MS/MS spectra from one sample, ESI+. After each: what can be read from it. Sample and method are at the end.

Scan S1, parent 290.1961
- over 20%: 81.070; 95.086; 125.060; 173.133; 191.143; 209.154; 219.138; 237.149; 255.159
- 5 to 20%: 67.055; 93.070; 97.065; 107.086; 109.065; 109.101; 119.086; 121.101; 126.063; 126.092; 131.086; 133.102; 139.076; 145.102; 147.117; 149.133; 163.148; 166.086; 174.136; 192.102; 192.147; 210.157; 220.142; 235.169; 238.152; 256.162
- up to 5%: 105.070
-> Composition C14H28NO5+; not identified further. Estimated probability 1.00. RT 211 s.
Annotated peaks: 255.159 C14H23O4+ (loss of H2O + NH3) | 237.149 C14H21O3+ (loss of 2 H2O + NH3) | 219.138 C14H19O2+ (loss of H9NO3) | 209.154 C13H21O2+ (loss of CH7NO3) | 192.102 C11H14NO2+ (loss of C3H14O3) | 191.143 C13H19O+ (loss of CH9NO4) | 173.133 C13H17+ (loss of CH11NO5) | 163.148 C12H19+ (loss of C2H9NO5) | 149.133 C11H17+ (loss of C3H11NO5) | 147.117 C11H15+ (loss of C3H13NO5) | 145.102 C11H13+ (loss of C3H15NO5) | 139.076 C8H11O2+ (loss of C6H17NO3) | 133.102 C10H13+ (loss of C4H15NO5) | 131.086 C10H11+ (loss of C4H17NO5) | 125.060 C7H9O2+ (loss of C7H19NO3) | 121.101 C9H13+ (loss of C5H15NO5) | 119.086 C9H11+ (loss of C5H17NO5) | 109.101 C8H13+ (loss of C6H15NO5) | 109.065 C7H9O+ (loss of C7H19NO4) | 107.086 C8H11+ (loss of C6H17NO5) | 105.070 C8H9+ (loss of C6H19NO5) | 97.065 C6H9O+ (loss of C8H19NO4) | 95.086 C7H11+ (loss of C7H17NO5) | 93.070 C7H9+ (loss of C7H19NO5) | 81.070 C6H9+ | 67.055 C5H7+

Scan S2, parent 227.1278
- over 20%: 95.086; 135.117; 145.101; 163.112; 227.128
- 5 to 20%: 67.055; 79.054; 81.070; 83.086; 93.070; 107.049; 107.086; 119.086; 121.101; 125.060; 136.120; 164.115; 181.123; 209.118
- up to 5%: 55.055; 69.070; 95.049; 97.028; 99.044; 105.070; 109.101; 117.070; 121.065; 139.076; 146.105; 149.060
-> Level 3: related to the [M+H]+ ion of Dodecanedioic acid, O=C(O)CCCCCCCCCCC(=O)O, with -H4 (-4.0313 Da). Ion C12H19O4+, neutral C12H18O4. The scaffold is a hypothesis. RT 212 s.
Annotated peaks: 227.128 C12H19O4+ precursor | 209.118 C12H17O3+ (loss of H2O) | 181.123 C11H17O2+ (loss of CH2O2) | 163.112 C11H15O+ (loss of CH2O2 + H2O) | 145.101 C11H13+ (loss of CH6O4) | 135.117 C10H15+ (loss of C2H4O4) | 125.060 C7H9O2+ (loss of C5H10O2) | 121.101 C9H13+ (loss of C3H6O4) | 121.065 C8H9O+ (loss of C4H10O3) | 119.086 C9H11+ (loss of C3H8O4) | 117.070 C9H9+ (loss of C3H10O4) | 109.101 C8H13+ (loss of C4H6O4) | 107.086 C8H11+ (loss of C4H8O4) | 107.049 C7H7O+ (loss of C5H12O3) | 105.070 C8H9+ (loss of C4H10O4) | 97.028 C5H5O2+ (loss of C7H14O2) | 95.086 C7H11+ (loss of C5H8O4) | 95.049 C6H7O+ (loss of C6H12O3) | 93.070 C7H9+ (loss of C5H10O4) | 83.086 C6H11+ (loss of C6H8O4) | 81.070 C6H9+ (loss of C6H10O4) | 79.054 C6H7+ (loss of C6H12O4) | 69.070 C5H9+ (loss of C7H10O4) | 67.055 C5H7+ (loss of C7H12O4) | 55.055 C4H7+ (loss of C8H12O4)

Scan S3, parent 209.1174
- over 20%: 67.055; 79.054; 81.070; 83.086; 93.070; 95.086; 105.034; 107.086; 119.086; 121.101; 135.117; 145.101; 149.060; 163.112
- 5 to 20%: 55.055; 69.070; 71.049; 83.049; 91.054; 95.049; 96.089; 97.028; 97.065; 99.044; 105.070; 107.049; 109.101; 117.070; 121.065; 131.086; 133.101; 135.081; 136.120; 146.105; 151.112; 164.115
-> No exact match. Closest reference: Dihydroactinidiolide, CC1(C)CCCC2(C)OC(=O)C=C12 ([M+H]+ 181.1223), shifted by +27.9949 (+CO). Formula C12H16O3, [M+H]+. The link is tentative. RT 212 s.
Annotated peaks: 163.112 C11H15O+ (loss of CH2O2) | 149.060 C9H9O2+ (loss of C3H8O) | 145.101 C11H13+ (loss of CH2O2 + H2O) | 135.117 C10H15+ (loss of C2H2O3) | 135.081 C9H11O+ (loss of C3H6O2) | 121.101 C9H13+ (loss of C3H4O3) | 121.065 C8H9O+ (loss of C4H8O2) | 119.086 C9H11+ (loss of C3H6O3) | 117.070 C9H9+ (loss of C3H8O3) | 109.101 C8H13+ (loss of C4H4O3) | 107.086 C8H11+ (loss of C4H6O3) | 107.049 C7H7O+ (loss of C5H10O2) | 105.070 C8H9+ (loss of C4H8O3) | 105.034 C7H5O+ (loss of C5H12O2) | 97.065 C6H9O+ (loss of C6H8O2) | 97.028 C5H5O2+ (loss of C7H12O) | 95.086 C7H11+ (loss of C5H6O3) | 95.049 C6H7O+ (loss of C6H10O2) | 93.070 C7H9+ (loss of C5H8O3) | 91.054 C7H7+ (loss of C5H10O3) | 83.049 C5H7O+ (loss of C7H10O2) | 81.070 C6H9+ (loss of C6H8O3) | 79.054 C6H7+ (loss of C6H10O3) | 71.049 C4H7O+ (loss of C8H10O2) | 69.070 C5H9+ (loss of C7H8O3) | 67.055 C5H7+ (loss of C7H10O3) | 55.055 C4H7+ (loss of C8H10O3)

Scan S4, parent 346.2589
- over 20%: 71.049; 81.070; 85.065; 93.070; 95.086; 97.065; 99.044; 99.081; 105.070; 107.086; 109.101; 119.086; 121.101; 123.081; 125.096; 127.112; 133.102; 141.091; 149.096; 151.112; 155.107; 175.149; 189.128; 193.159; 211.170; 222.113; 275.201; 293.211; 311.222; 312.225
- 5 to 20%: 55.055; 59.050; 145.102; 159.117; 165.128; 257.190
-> Ion C18H36NO5+, likely [M+NH4]+ of C18H32O5; structure open. Estimated probability 0.91. RT 214 s.
Annotated peaks: 311.222 C18H31O4+ (loss of H2O + NH3) | 293.211 C18H29O3+ (loss of 2 H2O + NH3) | 275.201 C18H27O2+ (loss of H9NO3) | 257.190 C18H25O+ (loss of H11NO4) | 211.170 C13H23O2+ (loss of C5H13NO3) | 189.128 C13H17O+ (loss of C5H19NO4) | 175.149 C13H19+ (loss of C5H17NO5) | 165.128 C11H17O+ (loss of C7H19NO4) | 159.117 C12H15+ (loss of C6H21NO5) | 155.107 C9H15O2+ (loss of C9H21NO3) | 151.112 C10H15O+ (loss of C8H21NO4) | 149.096 C10H13O+ (loss of C8H23NO4) | 145.102 C11H13+ | 141.091 C8H13O2+ | 133.102 C10H13+ | 127.112 C8H15O+ | 125.096 C8H13O+ | 123.081 C8H11O+ | 121.101 C9H13+ | 119.086 C9H11+ | 109.101 C8H13+ | 107.086 C8H11+ | 105.070 C8H9+ | 99.081 C6H11O+ | 99.044 C5H7O2+ | 97.065 C6H9O+ | 95.086 C7H11+ | 93.070 C7H9+ | 85.065 C5H9O+ | 81.070 C6H9+ | 71.049 C4H7O+ | 59.050 C3H7O+ | 55.055 C4H7+

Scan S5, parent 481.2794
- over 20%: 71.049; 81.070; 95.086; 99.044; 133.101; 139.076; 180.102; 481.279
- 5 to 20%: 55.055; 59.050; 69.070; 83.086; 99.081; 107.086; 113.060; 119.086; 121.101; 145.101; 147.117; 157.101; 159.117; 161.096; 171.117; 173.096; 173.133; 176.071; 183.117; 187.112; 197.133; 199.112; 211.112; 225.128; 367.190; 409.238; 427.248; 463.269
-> Tentative composition C26H41O8+. Estimated probability 0.84. RT 216 s.
Annotated peaks: 481.279 C26H41O8+ precursor | 463.269 C26H39O7+ (loss of H2O) | 427.248 C26H35O5+ (loss of 3 H2O) | 409.238 C26H33O4+ (loss of H8O4) | 367.190 C23H27O4+ (loss of C3H14O4) | 225.128 C16H17O+ | 211.112 C15H15O+ | 199.112 C14H15O+ | 197.133 C15H17+ | 187.112 C13H15O+ | 183.117 C14H15+ | 173.133 C13H17+ | 173.096 C12H13O+ | 171.117 C13H15+ | 161.096 C11H13O+ | 159.117 C12H15+ | 157.101 C12H13+ | 147.117 C11H15+ | 145.101 C11H13+ | 139.076 C8H11O2+ | 133.101 C10H13+ | 121.101 C9H13+ | 119.086 C9H11+ | 113.060 C6H9O2+ | 107.086 C8H11+ | 99.081 C6H11O+ | 99.044 C5H7O2+ | 95.086 C7H11+ | 83.086 C6H11+ | 81.070 C6H9+ | 71.049 C4H7O+ | 69.070 C5H9+ | 59.050 C3H7O+ | 55.055 C4H7+

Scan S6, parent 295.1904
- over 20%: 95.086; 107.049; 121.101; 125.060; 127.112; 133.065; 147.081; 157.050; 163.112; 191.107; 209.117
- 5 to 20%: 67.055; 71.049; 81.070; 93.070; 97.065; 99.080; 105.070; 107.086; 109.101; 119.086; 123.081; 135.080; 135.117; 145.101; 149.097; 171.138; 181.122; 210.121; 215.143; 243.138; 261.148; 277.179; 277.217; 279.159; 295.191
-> Composition C17H27O4+; not identified further. Estimated probability 1.00. RT 218 s.
Annotated peaks: 295.191 C17H27O4+ precursor | 279.159 C16H23O4+ (loss of CH4) | 277.179 C17H25O3+ (loss of H2O) | 261.148 C16H21O3+ (loss of CH6O) | 243.138 C16H19O2+ (loss of CH8O2) | 215.143 C15H19O+ (loss of C2H8O3) | 209.117 C12H17O3+ (loss of C5H10O) | 191.107 C12H15O2+ (loss of C5H12O2) | 181.122 C11H17O2+ (loss of C6H10O2) | 171.138 C10H19O2+ (loss of C7H8O2) | 163.112 C11H15O+ (loss of C6H12O3) | 157.050 C7H9O4+ (loss of C10H18) | 149.097 C10H13O+ (loss of C7H14O3) | 147.081 C10H11O+ (loss of C7H16O3) | 145.101 C11H13+ (loss of C6H14O4) | 135.117 C10H15+ (loss of C7H12O4) | 135.080 C9H11O+ (loss of C8H16O3) | 133.065 C9H9O+ (loss of C8H18O3) | 127.112 C8H15O+ (loss of C9H12O3) | 125.060 C7H9O2+ (loss of C10H18O2) | 123.081 C8H11O+ (loss of C9H16O3) | 121.101 C9H13+ (loss of C8H14O4) | 119.086 C9H11+ (loss of C8H16O4) | 109.101 C8H13+ (loss of C9H14O4) | 107.086 C8H11+ (loss of C9H16O4) | 107.049 C7H7O+ (loss of C10H20O3) | 105.070 C8H9+ (loss of C9H18O4) | 99.080 C6H11O+ (loss of C11H16O3) | 97.065 C6H9O+ (loss of C11H18O3) | 95.086 C7H11+ | 93.070 C7H9+ | 81.070 C6H9+ | 71.049 C4H7O+ | 67.055 C5H7+

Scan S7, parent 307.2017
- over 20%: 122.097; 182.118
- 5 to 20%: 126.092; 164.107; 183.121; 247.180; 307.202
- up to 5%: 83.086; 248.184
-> Tentative composition C17H27N2O3+. Estimated probability 0.51. RT 220 s.
Annotated peaks: 307.202 C17H27N2O3+ precursor | 247.180 C15H23N2O+ (loss of C2H4O2) | 182.118 C10H16NO2+ (loss of C7H11NO) | 164.107 C10H14NO+ (loss of C7H13NO2) | 126.092 C7H12NO+ (loss of C10H15NO2) | 122.097 C8H12N+ (loss of C9H15NO3)

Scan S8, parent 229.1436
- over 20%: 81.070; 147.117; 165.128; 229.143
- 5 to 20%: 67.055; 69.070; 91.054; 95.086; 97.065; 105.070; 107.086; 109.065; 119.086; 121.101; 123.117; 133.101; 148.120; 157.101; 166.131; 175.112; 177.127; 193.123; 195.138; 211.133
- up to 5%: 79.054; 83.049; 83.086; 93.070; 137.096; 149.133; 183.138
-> Level 3: C12H20O4 | [M+H]+ | FA 12:2;O2 or isomer. Compound class: fatty acid. RT 220 s.
Annotated peaks: 229.143 C12H21O4+ precursor | 193.123 C12H17O2+ (loss of 2 H2O) | 183.138 C11H19O2+ (loss of CH2O2) | 175.112 C12H15O+ (loss of 3 H2O) | 165.128 C11H17O+ (loss of CH2O2 + H2O) | 157.101 C12H13+ (loss of H8O4) | 147.117 C11H15+ (loss of CH6O4) | 133.101 C10H13+ (loss of C2H8O4) | 123.117 C9H15+ (loss of C3H6O4) | 121.101 C9H13+ (loss of C3H8O4) | 119.086 C9H11+ (loss of C3H10O4) | 109.065 C7H9O+ (loss of C5H12O3) | 107.086 C8H11+ (loss of C4H10O4) | 105.070 C8H9+ (loss of C4H12O4) | 97.065 C6H9O+ (loss of C6H12O3) | 95.086 C7H11+ (loss of C5H10O4) | 93.070 C7H9+ (loss of C5H12O4) | 91.054 C7H7+ (loss of C5H14O4) | 83.086 C6H11+ (loss of C6H10O4) | 83.049 C5H7O+ (loss of C7H14O3) | 81.070 C6H9+ (loss of C6H12O4) | 79.054 C6H7+ (loss of C6H14O4) | 69.070 C5H9+ (loss of C7H12O4) | 67.055 C5H7+ (loss of C7H14O4)

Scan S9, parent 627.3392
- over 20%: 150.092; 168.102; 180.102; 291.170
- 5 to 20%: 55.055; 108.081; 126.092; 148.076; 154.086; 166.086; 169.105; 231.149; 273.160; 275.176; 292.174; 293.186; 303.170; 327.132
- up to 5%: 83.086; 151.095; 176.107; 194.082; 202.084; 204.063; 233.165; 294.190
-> Composition C33H47N4O8+; not identified further. Class: Tetrapyrroles and derivatives. Estimated probability 0.93. RT 221 s.
Annotated peaks: 303.170 C17H23N2O3+ | 293.186 C16H25N2O3+ | 291.170 C16H23N2O3+ | 275.176 C16H23N2O2+ | 273.160 C16H21N2O2+ | 231.149 C14H19N2O+ | 194.082 C10H12NO3+ | 180.102 C10H14NO2+ | 168.102 C9H14NO2+ | 166.086 C9H12NO2+ | 154.086 C8H12NO2+ | 150.092 C9H12NO+ | 148.076 C9H10NO+ | 126.092 C7H12NO+ | 108.081 C7H10N+ | 55.055 C4H7+

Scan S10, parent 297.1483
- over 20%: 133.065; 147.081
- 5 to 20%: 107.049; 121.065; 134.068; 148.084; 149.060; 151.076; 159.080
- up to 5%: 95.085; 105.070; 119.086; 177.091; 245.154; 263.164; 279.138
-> Composition C19H21O3+; not identified further. Estimated probability 1.00. RT 223 s.
Annotated peaks: 159.080 C11H11O+ (loss of C8H10O2) | 151.076 C9H11O2+ (loss of C10H10O) | 149.060 C9H9O2+ (loss of C10H12O) | 147.081 C10H11O+ (loss of C9H10O2) | 133.065 C9H9O+ (loss of C10H12O2) | 121.065 C8H9O+ (loss of C11H12O2) | 107.049 C7H7O+ (loss of C12H14O2) | 105.070 C8H9+ (loss of C11H12O3)

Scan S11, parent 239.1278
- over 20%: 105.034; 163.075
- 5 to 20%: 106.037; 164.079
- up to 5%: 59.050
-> Ion C13H19O4+, likely [M+H]+ of C13H18O4; structure open. Class: Benzene and substituted derivatives. Estimated probability 0.96. RT 225 s.
Annotated peaks: 163.075 C10H11O2+ (loss of C3H8O2) | 105.034 C7H5O+ (loss of C6H14O3)

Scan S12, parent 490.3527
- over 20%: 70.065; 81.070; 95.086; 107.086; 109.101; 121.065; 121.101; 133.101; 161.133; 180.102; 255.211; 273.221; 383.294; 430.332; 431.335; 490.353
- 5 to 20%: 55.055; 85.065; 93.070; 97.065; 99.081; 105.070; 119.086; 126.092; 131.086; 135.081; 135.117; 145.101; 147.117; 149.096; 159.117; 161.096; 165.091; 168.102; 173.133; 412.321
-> Composition C29H48NO5+; not identified further. Class: Steroids and steroid derivatives. Estimated probability 1.00. RT 226 s.
Annotated peaks: 490.353 C29H48NO5+ precursor | 430.332 C27H44NO3+ (loss of C2H4O2) | 412.321 C27H42NO2+ (loss of C2H6O3) | 383.294 C26H39O2+ (loss of C3H9NO3) | 273.221 C19H29O+ | 255.211 C19H27+ | 180.102 C10H14NO2+ | 173.133 C13H17+ | 168.102 C9H14NO2+ | 165.091 C10H13O2+ | 161.133 C12H17+ | 161.096 C11H13O+ | 159.117 C12H15+ | 149.096 C10H13O+ | 147.117 C11H15+ | 145.101 C11H13+ | 135.117 C10H15+ | 135.081 C9H11O+ | 133.101 C10H13+ | 131.086 C10H11+ | 126.092 C7H12NO+ | 121.101 C9H13+ | 121.065 C8H9O+ | 119.086 C9H11+ | 109.101 C8H13+ | 107.086 C8H11+ | 105.070 C8H9+ | 99.081 C6H11O+ | 97.065 C6H9O+ | 95.086 C7H11+ | 93.070 C7H9+ | 85.065 C5H9O+ | 81.070 C6H9+ | 70.065 C4H8N+ | 55.055 C4H7+

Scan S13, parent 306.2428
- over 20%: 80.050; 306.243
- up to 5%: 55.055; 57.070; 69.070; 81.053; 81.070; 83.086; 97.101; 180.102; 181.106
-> Composition C19H32NO2+; not identified further. Estimated probability 1.00. RT 228 s.
Annotated peaks: 306.243 C19H32NO2+ precursor | 180.102 C10H14NO2+ (loss of C9H18) | 83.086 C6H11+ | 80.050 C5H6N+ | 69.070 C5H9+ | 55.055 C4H7+

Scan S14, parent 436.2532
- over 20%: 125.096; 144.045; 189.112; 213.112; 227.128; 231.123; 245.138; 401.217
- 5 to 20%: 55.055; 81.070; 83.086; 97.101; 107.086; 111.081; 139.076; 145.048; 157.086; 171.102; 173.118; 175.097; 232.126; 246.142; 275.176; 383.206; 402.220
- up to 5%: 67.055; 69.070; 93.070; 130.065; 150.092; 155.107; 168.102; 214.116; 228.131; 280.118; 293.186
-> Composition C20H38NO9+; not identified further. Class: Glycerolipids. Estimated probability 0.98. RT 229 s.
Annotated peaks: 401.217 C20H33O8+ (loss of H2O + NH3) | 383.206 C20H31O7+ (loss of 2 H2O + NH3) | 245.138 C12H21O5+ (loss of C8H17NO4) | 231.123 C11H19O5+ | 227.128 C12H19O4+ | 213.112 C11H17O4+ | 189.112 C9H17O4+ | 175.097 C8H15O4+ | 173.118 C9H17O3+ | 171.102 C9H15O3+ | 157.086 C8H13O3+ | 139.076 C8H11O2+ | 125.096 C8H13O+ | 111.081 C7H11O+ | 107.086 C8H11+ | 97.101 C7H13+ | 83.086 C6H11+ | 81.070 C6H9+ | 67.055 C5H7+ | 55.055 C4H7+

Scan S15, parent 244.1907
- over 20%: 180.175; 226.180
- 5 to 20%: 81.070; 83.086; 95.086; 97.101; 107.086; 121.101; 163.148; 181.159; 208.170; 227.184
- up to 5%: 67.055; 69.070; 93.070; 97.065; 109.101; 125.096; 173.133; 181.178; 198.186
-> Ion C13H26NO3+, likely [M+H]+ of C13H25NO3; structure open. Class: Fatty Acyls. Estimated probability 0.98. RT 230 s.
Chance of each structure for C13H25NO3 [M+H]+: 21% 13-amino-13-oxotridecanoic acid, NC(=O)CCCCCCCCCCCC(=O)O (in silico) | 79% not listed
Annotated peaks: 226.180 C13H24NO2+ (loss of H2O) | 208.170 C13H22NO+ (loss of 2 H2O) | 198.186 C12H24NO+ (loss of CH2O2) | 181.159 C12H21O+ (loss of CH5NO2) | 180.175 C12H22N+ (loss of CH2O2 + H2O) | 173.133 C13H17+ (loss of H9NO3) | 163.148 C12H19+ (loss of CH7NO3) | 121.101 C9H13+ (loss of C4H13NO3) | 107.086 C8H11+ (loss of C5H15NO3) | 97.101 C7H13+ (loss of C6H13NO3) | 95.086 C7H11+ (loss of C6H15NO3) | 83.086 C6H11+ (loss of C7H15NO3) | 81.070 C6H9+ (loss of C7H17NO3)

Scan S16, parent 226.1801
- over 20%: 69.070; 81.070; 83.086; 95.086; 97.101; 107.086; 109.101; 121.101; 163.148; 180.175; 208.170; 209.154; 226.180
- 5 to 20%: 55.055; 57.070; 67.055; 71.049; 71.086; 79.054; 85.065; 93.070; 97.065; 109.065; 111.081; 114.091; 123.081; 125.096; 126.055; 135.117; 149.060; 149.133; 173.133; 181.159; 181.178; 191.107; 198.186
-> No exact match. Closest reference: FA 13:1;O2 ([M+H-H2O]+ 227.1642), shifted by -0.9840 (+HN -O). That gives C13H24NO2+. The scaffold is a hypothesis. Co-elutes with S15, which gives this ion as a fragment: possibly formed in the source. RT 230 s.
Annotated peaks: 226.180 C13H24NO2+ precursor | 181.159 C12H21O+ (loss of CH3NO) | 180.175 C12H22N+ (loss of CH2O2) | 163.148 C12H19+ (loss of CH5NO2) | 135.117 C10H15+ (loss of C3H9NO2) | 125.096 C8H13O+ (loss of C5H11NO) | 121.101 C9H13+ (loss of C4H11NO2) | 114.091 C6H12NO+ (loss of C7H12O) | 111.081 C7H11O+ (loss of C6H13NO) | 109.101 C8H13+ (loss of C5H11NO2) | 107.086 C8H11+ (loss of C5H13NO2) | 97.101 C7H13+ (loss of C6H11NO2) | 97.065 C6H9O+ (loss of C7H15NO) | 95.086 C7H11+ (loss of C6H13NO2) | 93.070 C7H9+ (loss of C6H15NO2) | 85.065 C5H9O+ (loss of C8H15NO) | 83.086 C6H11+ (loss of C7H13NO2) | 81.070 C6H9+ (loss of C7H15NO2) | 79.054 C6H7+ (loss of C7H17NO2) | 71.086 C5H11+ (loss of C8H13NO2) | 71.049 C4H7O+ (loss of C9H17NO) | 69.070 C5H9+ (loss of C8H15NO2) | 67.055 C5H7+ (loss of C8H17NO2) | 57.070 C4H9+ (loss of C9H15NO2) | 55.055 C4H7+ (loss of C9H17NO2)

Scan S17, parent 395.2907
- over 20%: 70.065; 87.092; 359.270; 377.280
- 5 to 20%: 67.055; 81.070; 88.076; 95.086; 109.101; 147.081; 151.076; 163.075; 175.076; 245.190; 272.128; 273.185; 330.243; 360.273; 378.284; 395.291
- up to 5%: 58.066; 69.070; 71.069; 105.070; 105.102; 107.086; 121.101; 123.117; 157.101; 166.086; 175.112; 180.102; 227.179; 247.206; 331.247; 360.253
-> Ion C22H39N2O4+, likely [M+H]+ of C22H38N2O4; structure open. Estimated probability 0.84. RT 231 s.
Annotated peaks: 395.291 C22H39N2O4+ precursor | 377.280 C22H37N2O3+ (loss of H2O) | 360.253 C22H34NO3+ (loss of H2O + NH3) | 359.270 C22H35N2O2+ (loss of 2 H2O) | 330.243 C21H32NO2+ (loss of CH7NO2) | 245.190 C17H25O+ (loss of C5H14N2O3) | 175.076 C11H11O2+ | 166.086 C9H12NO2+ | 163.075 C10H11O2+ | 151.076 C9H11O2+ | 147.081 C10H11O+ | 109.101 C8H13+ | 95.086 C7H11+ | 88.076 C4H10NO+ | 87.092 C4H11N2+ | 81.070 C6H9+ | 70.065 C4H8N+ | 67.055 C5H7+ | 58.066 C3H8N+

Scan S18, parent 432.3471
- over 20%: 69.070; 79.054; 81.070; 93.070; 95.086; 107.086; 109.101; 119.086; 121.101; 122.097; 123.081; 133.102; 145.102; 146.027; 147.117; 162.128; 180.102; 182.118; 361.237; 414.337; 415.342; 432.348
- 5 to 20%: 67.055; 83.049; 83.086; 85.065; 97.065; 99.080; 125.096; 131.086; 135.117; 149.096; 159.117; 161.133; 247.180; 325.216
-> Composition C27H46NO3+; not identified further. Estimated probability 1.00. RT 231 s.
Annotated peaks: 432.348 C27H46NO3+ precursor | 414.337 C27H44NO2+ (loss of H2O) | 182.118 C10H16NO2+ | 180.102 C10H14NO2+ | 162.128 C11H16N+ | 161.133 C12H17+ | 159.117 C12H15+ | 149.096 C10H13O+ | 147.117 C11H15+ | 145.102 C11H13+ | 135.117 C10H15+ | 133.102 C10H13+ | 131.086 C10H11+ | 125.096 C8H13O+ | 123.081 C8H11O+ | 121.101 C9H13+ | 119.086 C9H11+ | 109.101 C8H13+ | 107.086 C8H11+ | 99.080 C6H11O+ | 97.065 C6H9O+ | 95.086 C7H11+ | 93.070 C7H9+ | 85.065 C5H9O+ | 83.086 C6H11+ | 83.049 C5H7O+ | 81.070 C6H9+ | 79.054 C6H7+ | 69.070 C5H9+ | 67.055 C5H7+
